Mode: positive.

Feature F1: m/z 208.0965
++++ (over 50%): m/z 84.9595 / 101.0596 [C5H9O2+] / 108.0442 [C6H6NO+] / 180.1015 [C10H14NO2+ loss of CO]
+++ (20 to 50%): m/z 55.0545 [C4H7+] / 120.0806 [C8H10N+ loss of C3H4O3] / 122.0598 [C7H8NO+ loss of C4H6O2] / 143.9966 / 167.0700 [C9H11O3+ loss of C2H3N] / 208.0963 [C11H14NO3+ precursor]
What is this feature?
The ion is C11H14NO3+. RT = 3.7 min.
Chance of each structure: 5-[2-formyl-5-(hydroxymethyl)pyrrol-1-yl]pentanoic acid, O=Cc1ccc(CO)n1CCCCC(=O)O as [M+H-H2O]+ (in silico) 6%; CC(C)C1C(=O)OCc2ccc(C=O)n21 as [M+H]+ 6%; CC(CC(=O)O)Cn1c(C=O)ccc1CO as [M+H-H2O]+ (in silico) 3%; something else 85%

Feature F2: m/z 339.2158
++++ (over 50%): m/z 99.0439 [C5H7O2+] / 99.0803 [C6H11O+] / 107.0853 [C8H11+] / 121.1009 [C9H13+] / 125.0959 [C8H13O+] / 145.1009 [C11H13+] / 161.1322 [C12H17+] / 303.1947 [C19H27O3+ loss of 2 H2O]
+++ (20 to 50%): m/z 81.0697 [C6H9+] / 119.0853 [C9H11+]
What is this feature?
The ion is C19H31O5+. RT = 3.7 min

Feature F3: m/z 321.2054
++++ (over 50%): m/z 107.0853 [C8H11+] / 121.1009 [C9H13+] / 125.0959 [C8H13O+] / 127.0387 [C6H7O3+] / 161.1321 [C12H17+]
+++ (20 to 50%): m/z 81.0697 [C6H9+] / 99.0439 [C5H7O2+] / 119.0853 [C9H11+] / 143.0941 / 145.1009 [C11H13+]
Which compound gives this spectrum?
The ion is C19H29O4+. RT = 3.7 min

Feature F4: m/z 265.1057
++++ (over 50%): m/z 168.0777 [C9H12O3+•] / 265.1054 [C14H17O5+ precursor]
++ (5 to 20%): m/z 95.0490 [C6H7O+] / 139.0387 [C7H7O3+] / 139.0751 [C8H11O2+] / 163.0750 [C10H11O2+] / 167.0700 [C9H11O3+ loss of C5H6O2] / 203.1063 [C13H15O2+ loss of CH2O3] / 205.0847 [C12H13O3+ loss of C2H4O2] / 209.0804 [C11H13O4+ loss of C3H4O]
What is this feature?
Ion C14H17O5+, likely [M+H]+ of C14H16O5; structure open. Likely class: Pyrans. RT = 3.7 min.
Chance of each structure for C14H16O5 [M+H]+: COc1cc(C(C)C2OC(=O)C=C2C)oc(=O)c1C 49%; something else 51%

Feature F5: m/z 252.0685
++++ (over 50%): m/z 130.0649 [C9H8N+] / 206.0630 [C11H12NOS+ loss of CH2O2] / 252.0683 [C12H14NO3S+ precursor]
+++ (20 to 50%): m/z 173.0832 [C11H11NO+•] / 210.0580 [C10H12NO2S+ loss of C2H2O]
++ (5 to 20%): m/z 164.0525 [C9H10NS+ loss of C3H4O3] / 180.0475 [C9H10NOS+ loss of C3H4O2] / 195.0345 [C9H9NO2S+•] / 206.1161 / 212.1277
Which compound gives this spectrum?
The ion is C12H14NO3S+. RT = 3.8 min

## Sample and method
Sample origin: Alternaria
MS platform: Q Exactive
Study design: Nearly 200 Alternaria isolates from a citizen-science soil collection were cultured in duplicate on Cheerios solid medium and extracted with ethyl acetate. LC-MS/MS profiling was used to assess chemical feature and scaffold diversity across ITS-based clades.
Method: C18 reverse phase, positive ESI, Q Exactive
Time: 3 weeks
Extract: ethyl acetate
Material: fungal culture extract
Study: Chemical and Genetic Fungal Diversity
